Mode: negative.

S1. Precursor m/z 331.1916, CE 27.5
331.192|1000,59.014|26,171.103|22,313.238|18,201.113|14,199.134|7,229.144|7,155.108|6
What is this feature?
Composition C20H27O4-; not identified further.
Fragment ions: 59.014 C2H3O2-; 155.108 C9H15O2-; 171.103 C9H15O3-; 199.134 C11H19O3-; 201.113 C10H17O4-; 229.144 C12H21O4-; 331.192 precursor

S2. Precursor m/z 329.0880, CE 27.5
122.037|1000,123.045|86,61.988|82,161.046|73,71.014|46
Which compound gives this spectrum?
Likely formula C14H18O9 ([M-H]-, ion C14H17O9-).
Fragment ions: 71.014 C3H3O2-; 122.037 C7H6O2-•; 123.045 C7H7O2-; 161.046 C6H9O5-

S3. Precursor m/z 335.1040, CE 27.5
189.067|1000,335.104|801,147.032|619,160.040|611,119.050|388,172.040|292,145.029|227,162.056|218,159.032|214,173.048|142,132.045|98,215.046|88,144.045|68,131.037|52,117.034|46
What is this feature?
Composition C19H15N2O4-; not identified further.
Fragment ions: 117.034 C8H5O-; 119.050 C8H7O-; 132.045 C8H6NO-; 144.045 C9H6NO-; 145.029 C9H5O2-; 147.032 C8H5NO2-•; 159.032 C9H5NO2-•; 160.040 C9H6NO2-; 162.056 C9H8NO2-; 172.040 C10H6NO2-; 173.048 C10H7NO2-•; 189.067 C10H9N2O2-; 215.046 C11H7N2O3-; 335.104 precursor

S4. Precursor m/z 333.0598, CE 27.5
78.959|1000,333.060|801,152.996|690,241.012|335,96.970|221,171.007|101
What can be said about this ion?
Likely formula C9H19O11P ([M-H]-, ion C9H18O11P-). Class: Glycerophospholipids.
Possible structures for C9H19O11P [M-H]- (probability): 0.49 Glycerylphosphoinositol, O=P(O)(OCC(O)CO)OC1C(O)C(O)C(O)C(O)C1O; 0.07 O=P(O)(OCC(O)CO)OC1OC(CO)C(O)C(O)C1O; 0.03 O=P(O)(OC(CO)CO)OC1C(O)C(O)C(O)C(O)C1O (in silico); 0.41 none of these
Fragment ions: 78.959 O3P-; 96.970 H2O4P-; 152.996 C3H6O5P-; 171.007 C3H8O6P-; 241.012 C6H10O8P- (C3H8O3 lost); 333.060 precursor

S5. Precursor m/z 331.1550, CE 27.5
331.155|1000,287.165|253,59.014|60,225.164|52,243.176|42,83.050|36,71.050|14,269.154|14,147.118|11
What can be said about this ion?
Likely formula C19H24O5 ([M-H]-, ion C19H23O5-).
Possible structures for C19H24O5 [M-H]- (probability): 0.09 Gibberellin A4, C=C1CC23CC1CCC2C12CCC(O)C(C)(C(=O)O1)C2C3C(=O)O; 0.07 Gibberellin A51, C=C1CC23CC1CCC2C12CC(O)CC(C)(C(=O)O1)C2C3C(=O)O; 0.05 Gibberellin A70, C=C1CC23CC1C(O)CC2C12CCCC(C)(C(=O)O1)C2C3C(=O)O; 0.04 Gibberellin A61, C=C1CC23CC1CCC2C12OC(=O)C(C)(CCC1O)C2C3C(=O)O; 0.75 none of these
Fragment ions: 59.014 C2H3O2-; 71.050 C4H7O-; 83.050 C5H7O-; 147.118 C11H15-; 225.164 C17H21-; 243.176 C17H23O- (C2O4 lost); 269.154 C18H21O2- (CH2O3 lost); 287.165 C18H23O3- (CO2 lost); 331.155 precursor

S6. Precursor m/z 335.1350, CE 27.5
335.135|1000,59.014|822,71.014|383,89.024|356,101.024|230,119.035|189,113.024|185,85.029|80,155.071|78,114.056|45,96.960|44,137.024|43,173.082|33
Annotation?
Composition C14H23O9-; not identified further.
Fragment ions: 59.014 C2H3O2-; 71.014 C3H3O2-; 85.029 C4H5O2-; 89.024 C3H5O3-; 101.024 C4H5O3-; 113.024 C5H5O3-; 119.035 C4H7O4-; 137.024 C7H5O3-; 155.071 C8H11O3-; 173.082 C8H13O4-; 335.135 precursor

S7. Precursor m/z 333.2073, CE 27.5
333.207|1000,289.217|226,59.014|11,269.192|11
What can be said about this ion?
Likely formula C20H30O4 ([M-H]-, ion C20H29O4-).
Fragment ions: 59.014 C2H3O2-; 289.217 C19H29O2- (CO2 lost); 333.207 precursor

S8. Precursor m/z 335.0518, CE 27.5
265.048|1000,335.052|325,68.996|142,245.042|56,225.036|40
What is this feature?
Likely formula C15H10F6O2 ([M-H]-, ion C15H9F6O2-).
Possible structures for C15H10F6O2 [M-H]- (probability): 0.34 Bisphenol AF, Oc1ccc(C(c2ccc(O)cc2)(C(F)(F)F)C(F)(F)F)cc1; 0.66 none of these
Fragment ions: 68.996 CF3-; 265.048 C14H8F3O2- (CHF3 lost); 335.052 precursor

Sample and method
Organism listed for the study: Zea mays
Instrument: Q Exactive
Data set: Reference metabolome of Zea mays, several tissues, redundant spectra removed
